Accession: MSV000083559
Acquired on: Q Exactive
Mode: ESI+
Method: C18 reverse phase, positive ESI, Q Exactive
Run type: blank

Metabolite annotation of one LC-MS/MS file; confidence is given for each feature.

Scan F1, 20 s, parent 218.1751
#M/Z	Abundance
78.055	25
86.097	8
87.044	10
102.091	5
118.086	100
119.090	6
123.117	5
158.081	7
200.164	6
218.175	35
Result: Likely formula C11H23NO3 ([M+H]+, ion C11H24NO3+). Confidence 0.96.
Peaks: 78.055 = C2H8NO2+ | 86.097 = C5H12N+ | 87.044 = C4H7O2+ | 102.091 = C5H12NO+ | 118.086 = C5H12NO2+ | 123.117 = C9H15+ (loss of C2H9NO3) | 200.164 = C11H22NO2+ (loss of H2O) | 218.175 = C11H24NO3+ (precursor)
Chance of each structure for C11H23NO3 [M+H]+: 0.15 CC1(C)CC(O)CC(C)(C)N1CC(O)O (in silico) | 0.04 1-(2-hydroxyethoxy)-2,2,6,6-tetramethylpiperidin-4-ol, CC1(C)CC(O)CC(C)(C)N1OCCO | 0.03 1-(2-hydroperoxyethyl)-2,2,6,6-tetramethylpiperidin-4-ol, CC1(C)CC(O)CC(C)(C)N1CCOO | 0.78 none of these

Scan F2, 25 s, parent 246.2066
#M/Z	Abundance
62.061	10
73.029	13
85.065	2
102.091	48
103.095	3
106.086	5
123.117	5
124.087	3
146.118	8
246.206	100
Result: Likely formula C13H27NO3 ([M+H]+, ion C13H28NO3+). Confidence 0.93.
Peaks: 62.061 = C2H8NO+ | 73.029 = C3H5O2+ | 102.091 = C5H12NO+ | 106.086 = C4H12NO2+ | 123.117 = C9H15+ | 146.118 = C7H16NO2+ | 246.206 = C13H28NO3+ (precursor)
Chance of each structure for C13H27NO3 [M+H]+: 0.18 CC1(C)CC(O)CC(C)(C)N1CCOCCO (in silico) | 0.05 CC1(C)CC(OCCO)CC(C)(C)N1CCO | 0.03 CC(C)(O)CON1C(C)(C)CC(O)CC1(C)C | 0.74 none of these

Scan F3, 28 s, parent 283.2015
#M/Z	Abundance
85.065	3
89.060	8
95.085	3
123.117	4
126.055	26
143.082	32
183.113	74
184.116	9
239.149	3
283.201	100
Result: Likely formula C15H26N2O3 ([M+H]+, ion C15H27N2O3+). Confidence 0.93.
Peaks: 85.065 = C5H9O+ | 123.117 = C9H15+ | 126.055 = C6H8NO2+ | 143.082 = C6H11N2O2+ | 183.113 = C9H15N2O2+ | 283.201 = C15H27N2O3+ (precursor)
Chance of each structure for C15H26N2O3 [M+H]+: 0.14 CC1(C)CC(O)CC(C)(C)N1CCN1C(=O)CCC1=O (in silico) | 0.86 none of these

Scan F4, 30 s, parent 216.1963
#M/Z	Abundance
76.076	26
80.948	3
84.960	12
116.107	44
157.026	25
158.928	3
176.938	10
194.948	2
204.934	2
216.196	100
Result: Likely formula C12H25NO2 ([M+H]+, ion C12H26NO2+). Confidence 0.94.
Peaks: 76.076 = C3H10NO+ | 116.107 = C6H14NO+ | 216.196 = C12H26NO2+ (precursor)

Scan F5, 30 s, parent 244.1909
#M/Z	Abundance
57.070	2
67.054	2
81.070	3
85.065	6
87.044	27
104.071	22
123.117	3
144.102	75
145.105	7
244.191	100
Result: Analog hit: 4-Hydroxy-1-(2-hydroxyethyl)-2,2,6,6-tetramethylpiperidine | CC1(C)CC(O)CC(C)(C)N1CCO | [M+H]+ | delta +42.0106 | +C2H2O. So [M+H]+ of C13H25NO3. The formula is firmer than the structure.
Peaks: 57.070 = C4H9+ | 67.054 = C5H7+ | 81.070 = C6H9+ | 85.065 = C5H9O+ | 87.044 = C4H7O2+ | 104.071 = C4H10NO2+ | 123.117 = C9H15+ | 144.102 = C7H14NO2+ | 244.191 = C13H26NO3+ (precursor)

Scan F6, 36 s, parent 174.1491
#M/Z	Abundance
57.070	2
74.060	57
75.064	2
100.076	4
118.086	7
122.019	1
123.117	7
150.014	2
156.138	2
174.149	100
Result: Level 3: C9H19NO2 | [M+H]+ | CC1(C)CC(O)CC(C)(C)N1O or isomer.
Peaks: 57.070 = C4H9+ | 74.060 = C3H8NO+ | 100.076 = C5H10NO+ (loss of C4H10O) | 118.086 = C5H12NO2+ (loss of C4H8) | 174.149 = C9H20NO2+ (precursor)

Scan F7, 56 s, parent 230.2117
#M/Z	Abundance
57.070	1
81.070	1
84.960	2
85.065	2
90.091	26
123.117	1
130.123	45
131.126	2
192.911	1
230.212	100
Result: Likely formula C13H27NO2 ([M+H]+, ion C13H28NO2+). Confidence 0.99.
Peaks: 85.065 = C5H9O+ | 90.091 = C4H12NO+ | 130.123 = C7H16NO+ | 230.212 = C13H28NO2+ (precursor)
Chance of each structure for C13H27NO2 [M+H]+: 0.08 1-(2-hydroxybutyl)-2,2,6,6-tetramethylpiperidin-4-ol, CCC(O)CN1C(C)(C)CC(O)CC1(C)C | 0.05 1-(4-hydroxybutyl)-2,2,6,6-tetramethylpiperidin-4-ol, CC1(C)CC(O)CC(C)(C)N1CCCCO | 0.87 none of these

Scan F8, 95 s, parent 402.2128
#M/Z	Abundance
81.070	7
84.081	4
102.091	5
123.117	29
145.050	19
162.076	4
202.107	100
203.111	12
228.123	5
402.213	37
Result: Likely formula C19H31NO8 ([M+H]+, ion C19H32NO8+). Class: Carboxylic acids and derivatives. Confidence 0.98.
Peaks: 81.070 = C6H9+ | 84.081 = C5H10N+ | 102.091 = C5H12NO+ | 123.117 = C9H15+ | 145.050 = C6H9O4+ | 162.076 = C6H12NO4+ | 202.107 = C9H16NO4+ | 228.123 = C11H18NO4+ | 402.213 = C19H32NO8+ (precursor)
Chance of each structure for C19H31NO8 [M+H]+: 0.22 CC1(C)CC(OC(=O)CCC(=O)O)CC(C)(C)N1CCOC(=O)CCC(=O)O (in silico) | 0.78 none of these

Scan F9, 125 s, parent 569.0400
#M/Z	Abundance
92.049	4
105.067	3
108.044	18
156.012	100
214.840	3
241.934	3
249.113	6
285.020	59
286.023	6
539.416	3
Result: Ion formula C20H19Cl2N8O4S2+; adduct and structure open. Confidence 1.00.
Peaks: 92.049 = C6H6N+ | 108.044 = C6H6NO+

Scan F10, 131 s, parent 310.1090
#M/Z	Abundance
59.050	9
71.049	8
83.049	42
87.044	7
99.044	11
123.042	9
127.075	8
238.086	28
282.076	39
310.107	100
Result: Likely formula C18H15NO4 ([M+H]+, ion C18H16NO4+). Confidence 0.92.
Peaks: 59.050 = C3H7O+ | 71.049 = C4H7O+ | 83.049 = C5H7O+ | 87.044 = C4H7O2+ | 99.044 = C5H7O2+ | 238.086 = C15H12NO2+ (loss of C3H4O2) | 282.076 = C16H12NO4+ (loss of C2H4) | 310.107 = C18H16NO4+ (precursor)

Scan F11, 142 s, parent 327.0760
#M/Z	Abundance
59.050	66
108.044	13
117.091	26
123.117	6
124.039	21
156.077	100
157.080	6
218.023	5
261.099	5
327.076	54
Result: Likely formula C12H14N4O5S ([M+H]+, ion C12H15N4O5S+). Confidence 0.98.
Peaks: 59.050 = C3H7O+ | 108.044 = C6H6NO+ | 123.117 = C9H15+ | 124.039 = C6H6NO2+ | 156.077 = C6H10N3O2+ | 218.023 = C6H8N3O4S+ | 261.099 = C12H13N4O3+ (loss of H2O2S) | 327.076 = C12H15N4O5S+ (precursor)
Chance of each structure for C12H14N4O5S [M+H]+: 0.11 COc1cc(NS(=O)(=O)c2ccc(N)c(O)c2)nc(OC)n1 (in silico) | 0.03 COc1cc(OC)nc(NS(=O)(=O)c2ccc(N)c(O)c2)n1 (in silico) | 0.03 COc1cc(OC)nc(NS(=O)(=O)c2ccc(N)cc2O)n1 (in silico) | 0.83 none of these

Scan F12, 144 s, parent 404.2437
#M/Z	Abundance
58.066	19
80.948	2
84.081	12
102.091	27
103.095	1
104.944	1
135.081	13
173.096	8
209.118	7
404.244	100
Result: Likely formula C23H33NO5 ([M+H]+, ion C23H34NO5+). Confidence 1.00.
Peaks: 58.066 = C3H8N+ | 84.081 = C5H10N+ | 102.091 = C5H12NO+ | 135.081 = C9H11O+ | 173.096 = C12H13O+ | 209.118 = C12H17O3+ | 404.244 = C23H34NO5+ (precursor)
Chance of each structure for C23H33NO5 [M+H]+: 0.17 CN(C)CC(O)COc1ccc(C(C)(C)c2ccc(OCC(O)CO)cc2)cc1 (in silico) | 0.06 CCNCC(O)COc1ccc(C(C)(C)c2ccc(OCC(O)CO)cc2)cc1 (in silico) | 0.77 none of these

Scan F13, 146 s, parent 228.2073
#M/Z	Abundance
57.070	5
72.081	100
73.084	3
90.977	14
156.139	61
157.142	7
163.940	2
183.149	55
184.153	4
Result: Ion formula C12H26N3O+; adduct and structure open. Confidence 0.92.
Peaks: 57.070 = C4H9+ | 72.081 = C4H10N+ | 156.139 = C9H18NO+ (loss of C3H8N2) | 183.149 = C10H19N2O+ (loss of C2H7N)

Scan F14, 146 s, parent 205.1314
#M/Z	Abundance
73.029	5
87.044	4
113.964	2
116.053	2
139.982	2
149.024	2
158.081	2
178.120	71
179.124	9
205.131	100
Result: Ion formula C10H18N2NaO+; adduct and structure open. Confidence 0.94.
Peaks: 178.120 = C9H17NNaO+ (loss of HCN) | 205.131 = C10H18N2NaO+ (precursor)

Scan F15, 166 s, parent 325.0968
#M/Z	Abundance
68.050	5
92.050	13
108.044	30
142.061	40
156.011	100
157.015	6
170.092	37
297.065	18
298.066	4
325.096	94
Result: Likely formula C13H16N4O4S ([M+H]+, ion C13H17N4O4S+). Confidence 0.99.
Peaks: 68.050 = C4H6N+ | 92.050 = C6H6N+ | 108.044 = C6H6NO+ | 142.061 = C5H8N3O2+ | 156.011 = C6H6NO2S+ | 170.092 = C7H12N3O2+ | 297.065 = C11H13N4O4S+ (loss of C2H4) | 325.096 = C13H17N4O4S+ (precursor)
Chance of each structure for C13H16N4O4S [M+H]+: 0.09 CCOc1nc(NS(=O)(=O)c2ccc(N)cc2)cc(OC)n1 (in silico) | 0.05 CCOc1cc(NS(=O)(=O)c2ccc(N)cc2)nc(OC)n1 (in silico) | 0.03 CCOc1cc(OC)nc(NS(=O)(=O)c2ccc(N)cc2)n1 (in silico) | 0.83 none of these

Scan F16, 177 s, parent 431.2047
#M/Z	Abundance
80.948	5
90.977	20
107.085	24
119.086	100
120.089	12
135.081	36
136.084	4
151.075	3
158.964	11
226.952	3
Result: Ion formula C24H31O7+; adduct and structure open. Confidence 0.98.
Peaks: 107.085 = C8H11+ | 119.086 = C9H11+ | 135.081 = C9H11O+

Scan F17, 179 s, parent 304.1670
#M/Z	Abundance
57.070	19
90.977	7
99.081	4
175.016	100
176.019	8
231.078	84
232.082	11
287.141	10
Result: Likely formula C14H23O4P ([M+NH4]+, ion C14H27NO4P+). Confidence 0.97.
Peaks: 57.070 = C4H9+ | 175.016 = C6H8O4P+ | 231.078 = C10H16O4P+ (loss of C4H11N) | 287.141 = C14H24O4P+ (loss of NH3)
Chance of each structure for C14H23O4P [M+NH4]+: 0.10 dibutyl phenyl phosphate, CCCCOP(=O)(OCCCC)Oc1ccccc1 | 0.09 (2,4-ditert-butylphenyl) dihydrogen phosphate, CC(C)(C)c1ccc(OP(=O)(O)O)c(C(C)(C)C)c1 | 0.05 (3,5-ditert-butylphenyl) dihydrogen phosphate, CC(C)(C)c1cc(OP(=O)(O)O)cc(C(C)(C)C)c1 | 0.76 none of these

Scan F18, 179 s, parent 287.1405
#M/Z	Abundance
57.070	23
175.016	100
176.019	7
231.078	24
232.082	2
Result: Likely formula C14H23O4P ([M+H]+, ion C14H24O4P+). Confidence 0.99.
Peaks: 57.070 = C4H9+ | 175.016 = C6H8O4P+ | 231.078 = C10H16O4P+ (loss of C4H8)
Chance of each structure for C14H23O4P [M+H]+: 0.30 (2,4-ditert-butylphenyl) dihydrogen phosphate, CC(C)(C)c1ccc(OP(=O)(O)O)c(C(C)(C)C)c1 | 0.20 (3,5-ditert-butylphenyl) dihydrogen phosphate, CC(C)(C)c1cc(OP(=O)(O)O)cc(C(C)(C)C)c1 | 0.50 none of these

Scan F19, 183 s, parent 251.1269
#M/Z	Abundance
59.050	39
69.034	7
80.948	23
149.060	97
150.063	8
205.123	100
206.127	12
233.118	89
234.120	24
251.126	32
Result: Likely formula C14H18O4 ([M+H]+, ion C14H19O4+). Confidence 0.95.
Peaks: 59.050 = C3H7O+ | 69.034 = C4H5O+ | 149.060 = C9H9O2+ | 205.123 = C13H17O2+ (loss of CH2O2) | 233.118 = C14H17O3+ (loss of H2O) | 251.126 = C14H19O4+ (precursor)
Chance of each structure for C14H18O4 [M+H]+: 0.22 5-(4-ethoxyphenyl)-3-methyl-5-oxopentanoic acid, CCOc1ccc(C(=O)CC(C)CC(=O)O)cc1 | 0.17 6-(4-ethoxyphenyl)-6-oxohexanoic acid, CCOc1ccc(C(=O)CCCCC(=O)O)cc1 | 0.61 none of these

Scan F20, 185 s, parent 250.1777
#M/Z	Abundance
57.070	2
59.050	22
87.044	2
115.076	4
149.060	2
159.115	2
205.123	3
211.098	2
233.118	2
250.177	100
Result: Ion formula C13H25NNaO2+; adduct and structure open. Another ion of the same compound would help confirm this. Confidence 0.97.
Peaks: 57.070 = C4H9+ | 59.050 = C3H7O+ | 87.044 = C4H7O2+ | 115.076 = C6H11O2+ | 250.177 = C13H25NNaO2+ (precursor)

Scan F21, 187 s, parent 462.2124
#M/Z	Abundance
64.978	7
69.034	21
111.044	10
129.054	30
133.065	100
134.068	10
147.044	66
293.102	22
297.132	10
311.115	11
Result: Likely formula C24H28O8 ([M+NH4]+, ion C24H32NO8+). Confidence 0.95.
Peaks: 69.034 = C4H5O+ | 111.044 = C6H7O2+ | 129.054 = C6H9O3+ | 133.065 = C9H9O+ | 147.044 = C9H7O2+ | 293.102 = C15H17O6+ | 297.132 = C15H21O6+ | 311.115 = C15H19O7+

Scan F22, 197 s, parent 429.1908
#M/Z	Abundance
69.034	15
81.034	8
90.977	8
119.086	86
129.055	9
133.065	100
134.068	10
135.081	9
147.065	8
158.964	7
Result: Ion formula C24H29O7+; adduct and structure open. Confidence 0.94.
Peaks: 69.034 = C4H5O+ | 81.034 = C5H5O+ | 119.086 = C9H11+ | 129.055 = C6H9O3+ | 133.065 = C9H9O+ | 135.081 = C9H11O+ | 147.065 = C6H11O4+

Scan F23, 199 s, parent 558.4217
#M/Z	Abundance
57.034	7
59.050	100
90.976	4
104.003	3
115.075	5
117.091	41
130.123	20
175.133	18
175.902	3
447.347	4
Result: Ion formula C27H60NO10+; adduct and structure open. Confidence 0.98.
Peaks: 57.034 = C3H5O+ | 59.050 = C3H7O+ | 115.075 = C6H11O2+ | 117.091 = C6H13O2+ | 175.133 = C9H19O3+

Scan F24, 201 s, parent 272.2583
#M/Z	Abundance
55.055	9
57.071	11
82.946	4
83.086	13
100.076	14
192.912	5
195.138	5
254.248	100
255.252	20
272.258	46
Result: Likely formula C16H33NO2 ([M+H]+, ion C16H34NO2+). Confidence 0.78.
Peaks: 55.055 = C4H7+ | 57.071 = C4H9+ | 83.086 = C6H11+ | 100.076 = C5H10NO+ | 254.248 = C16H32NO+ (loss of H2O) | 272.258 = C16H34NO2+ (precursor)
Chance of each structure for C16H33NO2 [M+H]+: 0.11 CCCCCCCCCCCCN1CCOC(O)C1 (in silico) | 0.89 none of these

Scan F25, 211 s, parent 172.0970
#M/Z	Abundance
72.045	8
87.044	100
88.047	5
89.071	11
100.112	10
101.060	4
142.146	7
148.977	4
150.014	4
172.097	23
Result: Ion formula C8H14NO3+; adduct and structure open. Confidence 0.99.
Peaks: 72.045 = C3H6NO+ | 87.044 = C4H7O2+ (loss of C4H7NO) | 100.112 = C6H14N+ (loss of C2O3) | 172.097 = C8H14NO3+ (precursor)

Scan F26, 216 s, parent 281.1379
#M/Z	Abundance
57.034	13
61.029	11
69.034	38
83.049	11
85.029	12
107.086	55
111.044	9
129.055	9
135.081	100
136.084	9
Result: Ion formula C15H21O5+; adduct and structure open. Confidence 1.00.
Peaks: 57.034 = C3H5O+ | 61.029 = C2H5O2+ | 69.034 = C4H5O+ | 83.049 = C5H7O+ | 85.029 = C4H5O2+ | 107.086 = C8H11+ | 111.044 = C6H7O2+ | 129.055 = C6H9O3+ | 135.081 = C9H11O+
Chance of each structure for C15H22O6 [M+H-H2O]+: 0.27 Cc1ccc(C2OC(CO)C(O)C(C(O)CO)O2)cc1C | 0.09 Cc1ccc(C2OCC(O)C(C(O)C(O)CO)O2)cc1C | 0.07 Cc1ccc(C2OCC(O)C(C(O)C(O)CO)O2)c(C)c1 | 0.57 none of these

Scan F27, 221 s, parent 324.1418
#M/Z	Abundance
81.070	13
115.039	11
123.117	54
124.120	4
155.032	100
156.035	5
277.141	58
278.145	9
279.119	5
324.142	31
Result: Likely formula C14H23NO6 ([M+Na]+, ion C14H23NNaO6+). Class: Fatty Acyls. Confidence 0.97.
Peaks: 81.070 = C6H9+ | 115.039 = C5H7O3+ | 123.117 = C9H15+ | 155.032 = C5H8NaO4+ | 279.119 = C13H20NaO5+ (loss of CH3NO) | 324.142 = C14H23NNaO6+ (precursor)

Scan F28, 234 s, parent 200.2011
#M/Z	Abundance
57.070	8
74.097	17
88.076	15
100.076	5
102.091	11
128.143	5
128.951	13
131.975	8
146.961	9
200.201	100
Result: Likely formula C12H25NO ([M+H]+, ion C12H26NO+). Confidence 0.93.
Peaks: 57.070 = C4H9+ | 74.097 = C4H12N+ | 88.076 = C4H10NO+ | 100.076 = C5H10NO+ | 102.091 = C5H12NO+ (loss of C7H14) | 128.143 = C8H18N+ (loss of C4H8O) | 200.201 = C12H26NO+ (precursor)

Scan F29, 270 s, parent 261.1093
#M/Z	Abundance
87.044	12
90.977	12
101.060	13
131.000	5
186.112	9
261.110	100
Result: Likely formula C13H18O4 ([M+Na]+, ion C13H18NaO4+). Another ion of the same compound would help confirm this. Confidence 0.92.
Peaks: 87.044 = C4H7O2+ | 101.060 = C5H9O2+ | 261.110 = C13H18NaO4+ (precursor)

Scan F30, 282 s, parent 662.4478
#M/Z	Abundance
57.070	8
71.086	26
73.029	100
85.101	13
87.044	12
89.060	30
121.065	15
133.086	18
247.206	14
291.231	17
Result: Likely formula C34H60O11 ([M+NH4]+, ion C34H64NO11+). Confidence 0.91.
Peaks: 57.070 = C4H9+ | 71.086 = C5H11+ | 73.029 = C3H5O2+ | 85.101 = C6H13+ | 87.044 = C4H7O2+ | 89.060 = C4H9O2+ | 121.065 = C8H9O+ | 133.086 = C6H13O3+ | 247.206 = C17H27O+ | 291.231 = C19H31O2+
Chance of each structure for C34H60O11 [M+NH4]+: 0.14 CCCCCCCCCc1ccc(OCCOCCOCCOCCOCCOCCOCCOCCOCCOC=O)cc1 (in silico) | 0.13 CCCCCCCCCc1ccc(OCCOCCOCCOCCOCCOCCOCCOCCOCCC(=O)O)cc1 | 0.05 CCCCCCCCCc1ccc(OCCOCCOCCOCCOCCOCCOCCOCCOCC(=O)OC)cc1 | 0.68 none of these

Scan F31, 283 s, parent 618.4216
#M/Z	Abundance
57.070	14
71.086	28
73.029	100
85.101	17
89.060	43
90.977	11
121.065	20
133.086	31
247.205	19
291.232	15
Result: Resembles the [M+NH4]+ spectrum of Nonoxynol-9 (CCCCCCCCCc1ccc(OCCOCCOCCOCCOCCOCCOCCOCCOCCO)cc1, m/z 634.4525); the precursor differs by -CH4. That gives C32H56O10 ([M+NH4]+). The formula is firmer than the structure.
Peaks: 57.070 = C4H9+ | 71.086 = C5H11+ | 73.029 = C3H5O2+ | 85.101 = C6H13+ | 89.060 = C4H9O2+ | 121.065 = C8H9O+ | 133.086 = C6H13O3+ | 247.205 = C17H27O+ | 291.232 = C19H31O2+

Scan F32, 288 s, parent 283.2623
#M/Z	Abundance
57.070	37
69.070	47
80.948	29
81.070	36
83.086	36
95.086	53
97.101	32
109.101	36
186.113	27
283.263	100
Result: Likely formula C18H34O2 ([M+H]+, ion C18H35O2+). Confidence 0.79.
Peaks: 57.070 = C4H9+ | 69.070 = C5H9+ | 81.070 = C6H9+ | 83.086 = C6H11+ | 95.086 = C7H11+ | 97.101 = C7H13+ | 109.101 = C8H13+ | 283.263 = C18H35O2+ (precursor)

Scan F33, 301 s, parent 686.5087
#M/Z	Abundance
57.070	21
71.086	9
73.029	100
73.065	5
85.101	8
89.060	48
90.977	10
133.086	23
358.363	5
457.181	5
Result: Likely formula C34H68O12 ([M+NH4]+, ion C34H72NO12+). Class: Carboxylic acids and derivatives. Confidence 0.96.
Peaks: 57.070 = C4H9+ | 71.086 = C5H11+ | 73.029 = C3H5O2+ | 73.065 = C4H9O+ | 85.101 = C6H13+ | 89.060 = C4H9O2+ | 133.086 = C6H13O3+
Chance of each structure for C34H68O12 [M+NH4]+: 0.17 CCCCCCCCCCCCCOCCOCCOCCOCCOCCOCCOCCOCCOCCOCCC(=O)O | 0.12 CCCCCCCCCCCCCOCCOCCOCCOCCOCCOCCOCCOCCOCCOCCOC=O (in silico) | 0.71 none of these

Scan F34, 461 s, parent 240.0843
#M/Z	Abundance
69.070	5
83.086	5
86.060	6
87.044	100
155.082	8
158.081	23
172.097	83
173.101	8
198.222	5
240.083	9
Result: Ion formula C9H15NNaO5+; adduct and structure open. Another ion of the same compound would help confirm this. Confidence 0.92.
Peaks: 69.070 = C5H9+ | 83.086 = C6H11+ | 86.060 = C4H8NO+ | 87.044 = C4H7O2+ | 158.081 = C7H12NO3+ (loss of C2H3NaO2) | 172.097 = C8H14NO3+ (loss of CHNaO2) | 240.083 = C9H15NNaO5+ (precursor)

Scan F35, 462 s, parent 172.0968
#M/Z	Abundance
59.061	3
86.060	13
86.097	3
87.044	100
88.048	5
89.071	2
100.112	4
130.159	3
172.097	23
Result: Ion formula C8H14NO3+; adduct and structure open. Possibly formed in the source. Confidence 0.99.
Peaks: 86.060 = C4H8NO+ (loss of C4H6O2) | 87.044 = C4H7O2+ (loss of C4H7NO) | 172.097 = C8H14NO3+ (precursor)

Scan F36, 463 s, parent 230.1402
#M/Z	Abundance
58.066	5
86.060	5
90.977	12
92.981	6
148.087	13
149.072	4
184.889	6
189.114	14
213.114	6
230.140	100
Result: Ion formula C12H16N5+; adduct and structure open. Confidence 0.94.
Peaks: 58.066 = C3H8N+ | 148.087 = C8H10N3+ (loss of C4H6N2) | 189.114 = C10H13N4+ (loss of C2H3N) | 213.114 = C12H13N4+ (loss of NH3) | 230.140 = C12H16N5+ (precursor)
